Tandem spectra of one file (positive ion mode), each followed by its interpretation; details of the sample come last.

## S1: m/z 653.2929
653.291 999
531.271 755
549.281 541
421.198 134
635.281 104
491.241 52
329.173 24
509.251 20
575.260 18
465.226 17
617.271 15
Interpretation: Ion C34H46NaO11+, likely [M+Na]+ of C34H46O11; structure open. RT = 9.6 min.
Peaks: m/z 653.291 precursor; m/z 635.281 C34H44NaO10+; m/z 549.281 C31H42NaO7+; m/z 531.271 C31H40NaO6+; m/z 421.198 C24H30NaO5+

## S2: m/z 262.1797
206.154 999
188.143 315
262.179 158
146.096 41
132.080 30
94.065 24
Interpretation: The ion is C16H24NO2+. RT = 9.7 min.
Peaks: m/z 262.179 precursor; m/z 206.154 C13H20NO+; m/z 188.143 C13H18N+; m/z 146.096 C10H12N+

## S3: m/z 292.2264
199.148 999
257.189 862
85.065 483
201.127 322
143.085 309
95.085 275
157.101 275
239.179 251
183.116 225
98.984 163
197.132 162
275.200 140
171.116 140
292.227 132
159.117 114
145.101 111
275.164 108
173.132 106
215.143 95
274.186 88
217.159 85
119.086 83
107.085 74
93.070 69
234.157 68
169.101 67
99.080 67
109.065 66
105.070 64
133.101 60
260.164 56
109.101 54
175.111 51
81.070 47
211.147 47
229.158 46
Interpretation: Ion C18H30NO2+, likely [M+NH4]+ of C18H26O2; structure open. RT = 9.3 min.
Peaks: m/z 292.227 precursor; m/z 275.200 C18H27O2+; m/z 257.189 C18H25O+; m/z 239.179 C18H23+; m/z 229.158 C16H21O+; m/z 217.159 C15H21O+; m/z 215.143 C15H19O+; m/z 211.147 C16H19+; m/z 199.148 C15H19+; m/z 197.132 C15H17+; m/z 175.111 C12H15O+; m/z 173.132 C13H17+; m/z 159.117 C12H15+; m/z 157.101 C12H13+; m/z 143.085 C11H11+; m/z 119.086 C9H11+; m/z 109.101 C8H13+; m/z 109.065 C7H9O+; m/z 107.085 C8H11+; m/z 105.070 C8H9+; m/z 99.080 C6H11O+; m/z 95.085 C7H11+; m/z 93.070 C7H9+; m/z 85.065 C5H9O+; m/z 81.070 C6H9+

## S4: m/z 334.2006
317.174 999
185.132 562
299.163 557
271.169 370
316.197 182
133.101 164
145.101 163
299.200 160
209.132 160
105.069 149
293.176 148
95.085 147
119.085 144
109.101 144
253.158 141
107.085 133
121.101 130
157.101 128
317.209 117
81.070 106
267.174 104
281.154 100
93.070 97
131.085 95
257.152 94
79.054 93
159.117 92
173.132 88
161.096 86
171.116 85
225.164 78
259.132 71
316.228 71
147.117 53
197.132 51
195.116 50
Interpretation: Ion formula probably C19H28NO4+. This ion alone may not settle the call. RT = 9.5 min.
Peaks: m/z 317.174 C19H25O4+; m/z 299.163 C19H23O3+; m/z 281.154 C19H21O2+; m/z 271.169 C18H23O2+; m/z 259.132 C16H19O3+; m/z 257.152 C17H21O2+; m/z 253.158 C18H21O+; m/z 225.164 C17H21+; m/z 209.132 C16H17+; m/z 197.132 C15H17+; m/z 185.132 C14H17+; m/z 173.132 C13H17+; m/z 171.116 C13H15+; m/z 161.096 C11H13O+; m/z 159.117 C12H15+; m/z 157.101 C12H13+; m/z 147.117 C11H15+; m/z 131.085 C10H11+; m/z 121.101 C9H13+; m/z 119.085 C9H11+; m/z 109.101 C8H13+; m/z 107.085 C8H11+; m/z 105.069 C8H9+; m/z 95.085 C7H11+; m/z 93.070 C7H9+; m/z 81.070 C6H9+; m/z 79.054 C6H7+

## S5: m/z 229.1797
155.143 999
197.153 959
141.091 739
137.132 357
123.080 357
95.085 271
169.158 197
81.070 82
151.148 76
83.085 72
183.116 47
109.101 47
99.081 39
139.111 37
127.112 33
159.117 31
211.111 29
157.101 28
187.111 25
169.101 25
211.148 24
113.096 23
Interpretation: Ion C13H25O3+, likely [M+H]+ of C13H24O3; structure open. RT = 9.6 min.
Peaks: m/z 197.153 C12H21O2+; m/z 169.158 C11H21O+; m/z 155.143 C10H19O+; m/z 151.148 C11H19+; m/z 141.091 C8H13O2+; m/z 137.132 C10H17+; m/z 123.080 C8H11O+; m/z 109.101 C8H13+; m/z 95.085 C7H11+; m/z 83.085 C6H11+; m/z 81.070 C6H9+

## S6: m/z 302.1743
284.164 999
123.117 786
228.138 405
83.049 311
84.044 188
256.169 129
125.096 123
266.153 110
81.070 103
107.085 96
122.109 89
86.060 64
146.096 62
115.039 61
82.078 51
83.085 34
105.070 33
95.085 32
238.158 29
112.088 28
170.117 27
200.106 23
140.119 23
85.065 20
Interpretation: Ion C18H24NO3+, likely [M+H]+ of C18H23NO3; structure open. RT = 9.7 min.
Peaks: m/z 284.164 C18H22NO2+; m/z 266.153 C18H20NO+; m/z 256.169 C17H22NO+; m/z 228.138 C15H18NO+; m/z 146.096 C10H12N+; m/z 125.096 C8H13O+; m/z 123.117 C9H15+; m/z 115.039 C5H7O3+; m/z 107.085 C8H11+; m/z 86.060 C4H8NO+; m/z 84.044 C4H6NO+; m/z 83.049 C5H7O+; m/z 81.070 C6H9+

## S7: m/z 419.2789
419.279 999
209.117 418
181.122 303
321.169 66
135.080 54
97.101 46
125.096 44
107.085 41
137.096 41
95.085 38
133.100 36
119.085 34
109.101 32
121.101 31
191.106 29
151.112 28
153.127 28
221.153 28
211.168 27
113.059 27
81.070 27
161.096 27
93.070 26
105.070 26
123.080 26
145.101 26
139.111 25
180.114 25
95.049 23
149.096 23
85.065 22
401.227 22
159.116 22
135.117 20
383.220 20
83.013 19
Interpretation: The ion is C25H39O5+. Class: Prenol lipids. RT = 10.0 min.
Peaks: m/z 419.279 precursor; m/z 321.169 C18H25O5+; m/z 221.153 C14H21O2+; m/z 211.168 C13H23O2+; m/z 209.117 C12H17O3+; m/z 191.106 C12H15O2+; m/z 181.122 C11H17O2+; m/z 161.096 C11H13O+; m/z 159.116 C12H15+; m/z 153.127 C10H17O+; m/z 151.112 C10H15O+; m/z 149.096 C10H13O+; m/z 139.111 C9H15O+; m/z 137.096 C9H13O+; m/z 135.117 C10H15+; m/z 135.080 C9H11O+; m/z 125.096 C8H13O+; m/z 123.080 C8H11O+; m/z 121.101 C9H13+; m/z 119.085 C9H11+; m/z 113.059 C6H9O2+; m/z 109.101 C8H13+; m/z 107.085 C8H11+; m/z 105.070 C8H9+; m/z 97.101 C7H13+; m/z 95.085 C7H11+; m/z 95.049 C6H7O+; m/z 93.070 C7H9+; m/z 85.065 C5H9O+; m/z 83.013 C4H3O2+; m/z 81.070 C6H9+

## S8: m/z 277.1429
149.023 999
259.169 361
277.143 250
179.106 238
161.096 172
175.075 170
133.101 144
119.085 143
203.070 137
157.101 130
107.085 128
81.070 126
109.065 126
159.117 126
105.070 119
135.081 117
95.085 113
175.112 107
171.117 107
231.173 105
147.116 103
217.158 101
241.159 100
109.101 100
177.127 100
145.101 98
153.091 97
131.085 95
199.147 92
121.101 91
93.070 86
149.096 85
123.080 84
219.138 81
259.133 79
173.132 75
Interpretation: The ion is C16H21O4+. RT = 9.3 min.
Peaks: m/z 277.143 precursor; m/z 259.133 C16H19O3+; m/z 219.138 C14H19O2+; m/z 203.070 C12H11O3+; m/z 199.147 C15H19+; m/z 179.106 C11H15O2+; m/z 177.127 C12H17O+; m/z 175.112 C12H15O+; m/z 175.075 C11H11O2+; m/z 173.132 C13H17+; m/z 171.117 C13H15+; m/z 161.096 C11H13O+; m/z 159.117 C12H15+; m/z 157.101 C12H13+; m/z 153.091 C9H13O2+; m/z 149.096 C10H13O+; m/z 149.023 C8H5O3+; m/z 147.116 C11H15+; m/z 135.081 C9H11O+; m/z 131.085 C10H11+; m/z 123.080 C8H11O+; m/z 121.101 C9H13+; m/z 119.085 C9H11+; m/z 109.101 C8H13+; m/z 109.065 C7H9O+; m/z 107.085 C8H11+; m/z 105.070 C8H9+; m/z 95.085 C7H11+; m/z 93.070 C7H9+; m/z 81.070 C6H9+

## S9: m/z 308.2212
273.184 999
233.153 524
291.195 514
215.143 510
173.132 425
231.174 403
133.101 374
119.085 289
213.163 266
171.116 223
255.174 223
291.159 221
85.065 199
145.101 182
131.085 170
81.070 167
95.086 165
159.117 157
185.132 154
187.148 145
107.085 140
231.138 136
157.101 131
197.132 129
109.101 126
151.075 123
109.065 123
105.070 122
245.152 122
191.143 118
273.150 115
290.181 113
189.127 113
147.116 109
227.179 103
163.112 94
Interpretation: The ion is C18H30NO3+. RT = 9.3 min.
Peaks: m/z 291.195 C18H27O3+; m/z 273.184 C18H25O2+; m/z 255.174 C18H23O+; m/z 245.152 C16H21O2+; m/z 233.153 C15H21O2+; m/z 231.174 C16H23O+; m/z 231.138 C15H19O2+; m/z 227.179 C17H23+; m/z 215.143 C15H19O+; m/z 213.163 C16H21+; m/z 197.132 C15H17+; m/z 191.143 C13H19O+; m/z 189.127 C13H17O+; m/z 187.148 C14H19+; m/z 173.132 C13H17+; m/z 163.112 C11H15O+; m/z 159.117 C12H15+; m/z 157.101 C12H13+; m/z 151.075 C9H11O2+; m/z 147.116 C11H15+; m/z 131.085 C10H11+; m/z 119.085 C9H11+; m/z 109.101 C8H13+; m/z 109.065 C7H9O+; m/z 107.085 C8H11+; m/z 105.070 C8H9+; m/z 95.086 C7H11+; m/z 85.065 C5H9O+; m/z 81.070 C6H9+

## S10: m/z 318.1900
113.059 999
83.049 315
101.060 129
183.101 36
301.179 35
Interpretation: Ion C15H28NO6+, likely [M+NH4]+ of C15H24O6; structure open. RT = 9.2 min.
Ranked candidates for C15H24O6 [M+NH4]+: CC=C(C)C(=O)OC1CC(O)C(OC(C)CC=O)OC1C (in silico) 0.11; something else 0.89
Peaks: m/z 113.059 C6H9O2+; m/z 101.060 C5H9O2+; m/z 83.049 C5H7O+

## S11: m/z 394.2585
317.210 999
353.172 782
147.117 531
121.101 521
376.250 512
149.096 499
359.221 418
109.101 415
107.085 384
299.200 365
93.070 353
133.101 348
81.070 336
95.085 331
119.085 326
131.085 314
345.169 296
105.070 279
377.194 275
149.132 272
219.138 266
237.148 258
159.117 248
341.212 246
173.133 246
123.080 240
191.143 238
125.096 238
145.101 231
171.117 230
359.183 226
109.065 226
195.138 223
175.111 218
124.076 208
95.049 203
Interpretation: The ion is C22H36NO5+. RT = 9.5 min.
Peaks: m/z 359.221 C22H31O4+; m/z 341.212 C22H29O3+; m/z 317.210 C20H29O3+; m/z 299.200 C20H27O2+; m/z 237.148 C14H21O3+; m/z 219.138 C14H19O2+; m/z 195.138 C12H19O2+; m/z 191.143 C13H19O+; m/z 175.111 C12H15O+; m/z 173.133 C13H17+; m/z 171.117 C13H15+; m/z 159.117 C12H15+; m/z 149.132 C11H17+; m/z 149.096 C10H13O+; m/z 147.117 C11H15+; m/z 131.085 C10H11+; m/z 125.096 C8H13O+; m/z 124.076 C7H10NO+; m/z 123.080 C8H11O+; m/z 121.101 C9H13+; m/z 119.085 C9H11+; m/z 109.101 C8H13+; m/z 109.065 C7H9O+; m/z 107.085 C8H11+; m/z 105.070 C8H9+; m/z 95.085 C7H11+; m/z 95.049 C6H7O+; m/z 93.070 C7H9+; m/z 81.070 C6H9+

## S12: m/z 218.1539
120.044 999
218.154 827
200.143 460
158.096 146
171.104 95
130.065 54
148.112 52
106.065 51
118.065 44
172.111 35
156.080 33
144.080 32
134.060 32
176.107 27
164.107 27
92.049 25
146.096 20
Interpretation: Ion C14H20NO+, likely [M+H]+ of C14H19NO; structure open. RT = 9.6 min.
Peaks: m/z 218.154 precursor; m/z 200.143 C14H18N+; m/z 158.096 C11H12N+; m/z 148.112 C10H14N+; m/z 130.065 C9H8N+; m/z 120.044 C7H6NO+; m/z 118.065 C8H8N+; m/z 106.065 C7H8N+

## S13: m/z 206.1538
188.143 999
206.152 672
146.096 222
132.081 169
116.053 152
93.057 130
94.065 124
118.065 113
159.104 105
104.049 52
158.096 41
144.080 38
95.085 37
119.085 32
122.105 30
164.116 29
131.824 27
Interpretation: Ion C13H20NO+, likely [M+H]+ of C13H19NO; structure open. RT = 9.9 min.
Peaks: m/z 206.152 precursor; m/z 188.143 C13H18N+; m/z 159.104 C11H13N+•; m/z 158.096 C11H12N+; m/z 146.096 C10H12N+; m/z 132.081 C9H10N+; m/z 118.065 C8H8N+; m/z 104.049 C7H6N+; m/z 94.065 C6H8N+; m/z 93.057 C6H7N+•

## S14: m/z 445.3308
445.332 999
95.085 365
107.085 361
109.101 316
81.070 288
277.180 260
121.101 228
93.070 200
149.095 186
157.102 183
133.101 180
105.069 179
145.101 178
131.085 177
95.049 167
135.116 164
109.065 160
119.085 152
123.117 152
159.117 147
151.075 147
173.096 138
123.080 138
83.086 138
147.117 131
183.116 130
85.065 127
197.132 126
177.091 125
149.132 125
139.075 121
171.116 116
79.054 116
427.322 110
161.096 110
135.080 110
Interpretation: The ion is C28H45O4+. RT = 9.8 min.
Peaks: m/z 445.332 precursor; m/z 277.180 C17H25O3+; m/z 197.132 C15H17+; m/z 183.116 C14H15+; m/z 177.091 C11H13O2+; m/z 173.096 C12H13O+; m/z 171.116 C13H15+; m/z 161.096 C11H13O+; m/z 159.117 C12H15+; m/z 157.102 C12H13+; m/z 151.075 C9H11O2+; m/z 149.132 C11H17+; m/z 149.095 C10H13O+; m/z 147.117 C11H15+; m/z 139.075 C8H11O2+; m/z 135.116 C10H15+; m/z 135.080 C9H11O+; m/z 131.085 C10H11+; m/z 123.117 C9H15+; m/z 123.080 C8H11O+; m/z 121.101 C9H13+; m/z 119.085 C9H11+; m/z 109.101 C8H13+; m/z 109.065 C7H9O+; m/z 107.085 C8H11+; m/z 105.069 C8H9+; m/z 95.085 C7H11+; m/z 95.049 C6H7O+; m/z 93.070 C7H9+; m/z 85.065 C5H9O+; m/z 83.086 C6H11+; m/z 81.070 C6H9+; m/z 79.054 C6H7+

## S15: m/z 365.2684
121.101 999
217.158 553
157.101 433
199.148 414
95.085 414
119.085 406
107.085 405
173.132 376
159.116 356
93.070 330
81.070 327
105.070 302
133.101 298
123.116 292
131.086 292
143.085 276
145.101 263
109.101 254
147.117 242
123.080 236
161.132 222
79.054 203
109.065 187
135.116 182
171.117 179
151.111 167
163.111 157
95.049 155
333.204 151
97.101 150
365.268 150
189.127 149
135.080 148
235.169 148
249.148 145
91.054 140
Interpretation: Ion C22H37O4+, likely [M+H]+ of C22H36O4; structure open. RT = 9.9 min.
Peaks: m/z 365.268 precursor; m/z 249.148 C15H21O3+; m/z 235.169 C15H23O2+; m/z 217.158 C15H21O+; m/z 199.148 C15H19+; m/z 189.127 C13H17O+; m/z 173.132 C13H17+; m/z 171.117 C13H15+; m/z 163.111 C11H15O+; m/z 161.132 C12H17+; m/z 159.116 C12H15+; m/z 157.101 C12H13+; m/z 151.111 C10H15O+; m/z 147.117 C11H15+; m/z 143.085 C11H11+; m/z 135.116 C10H15+; m/z 135.080 C9H11O+; m/z 131.086 C10H11+; m/z 123.116 C9H15+; m/z 123.080 C8H11O+; m/z 121.101 C9H13+; m/z 119.085 C9H11+; m/z 109.101 C8H13+; m/z 109.065 C7H9O+; m/z 107.085 C8H11+; m/z 105.070 C8H9+; m/z 97.101 C7H13+; m/z 95.085 C7H11+; m/z 95.049 C6H7O+; m/z 93.070 C7H9+; m/z 91.054 C7H7+; m/z 81.070 C6H9+; m/z 79.054 C6H7+

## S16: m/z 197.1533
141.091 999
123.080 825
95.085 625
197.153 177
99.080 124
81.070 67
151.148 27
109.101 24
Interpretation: The ion is C12H21O2+. RT = 9.4 min.
Peaks: m/z 197.153 precursor; m/z 141.091 C8H13O2+; m/z 123.080 C8H11O+; m/z 99.080 C6H11O+; m/z 95.085 C7H11+; m/z 81.070 C6H9+

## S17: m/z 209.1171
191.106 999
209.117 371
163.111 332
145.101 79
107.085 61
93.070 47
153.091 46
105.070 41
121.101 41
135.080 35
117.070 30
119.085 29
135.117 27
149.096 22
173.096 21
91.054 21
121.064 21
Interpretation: The ion is C12H17O3+. RT = 10.1 min.
Peaks: m/z 209.117 precursor; m/z 191.106 C12H15O2+; m/z 163.111 C11H15O+; m/z 153.091 C9H13O2+; m/z 121.101 C9H13+; m/z 107.085 C8H11+; m/z 105.070 C8H9+; m/z 93.070 C7H9+

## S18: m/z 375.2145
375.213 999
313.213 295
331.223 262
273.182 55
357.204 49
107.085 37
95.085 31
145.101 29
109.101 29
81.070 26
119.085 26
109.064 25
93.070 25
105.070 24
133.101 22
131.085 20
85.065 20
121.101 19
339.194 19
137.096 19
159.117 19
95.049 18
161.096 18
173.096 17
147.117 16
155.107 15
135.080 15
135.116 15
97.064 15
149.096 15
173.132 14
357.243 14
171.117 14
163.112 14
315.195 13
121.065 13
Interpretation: Ion C20H32NaO5+, likely [M+Na]+ of C20H32O5; structure open. RT = 9.8 min.
Ranked candidates for C20H32O5 [M+Na]+: Neorustmicin D, CCC1OC(=O)C(C)C(O)C(=O)CC(C)=CC(C)C(O)C(C)=CC1C 0.15; Narbonolide, CCC1OC(=O)C(C)C(=O)C(C)C(O)C(C)CC(C)C(=O)C=CC1C 0.08; Neorustmicin C, CCC1OC(=O)C(C)C(O)C(C)=CC(=O)CC(C)C(O)C(C)=CC1C 0.07; something else 0.70
Peaks: m/z 375.213 precursor; m/z 357.204 C20H30NaO4+; m/z 331.223 C19H32NaO3+; m/z 315.195 C20H27O3+; m/z 313.213 C19H30NaO2+; m/z 273.182 C16H26NaO2+; m/z 173.132 C13H17+; m/z 173.096 C12H13O+; m/z 171.117 C13H15+; m/z 163.112 C11H15O+; m/z 161.096 C11H13O+; m/z 159.117 C12H15+; m/z 155.107 C9H15O2+; m/z 149.096 C10H13O+; m/z 147.117 C11H15+; m/z 137.096 C9H13O+; m/z 135.116 C10H15+; m/z 135.080 C9H11O+; m/z 131.085 C10H11+; m/z 121.101 C9H13+; m/z 121.065 C8H9O+; m/z 119.085 C9H11+; m/z 109.101 C8H13+; m/z 109.064 C7H9O+; m/z 107.085 C8H11+; m/z 105.070 C8H9+; m/z 97.064 C6H9O+; m/z 95.085 C7H11+; m/z 95.049 C6H7O+; m/z 93.070 C7H9+; m/z 85.065 C5H9O+; m/z 81.070 C6H9+
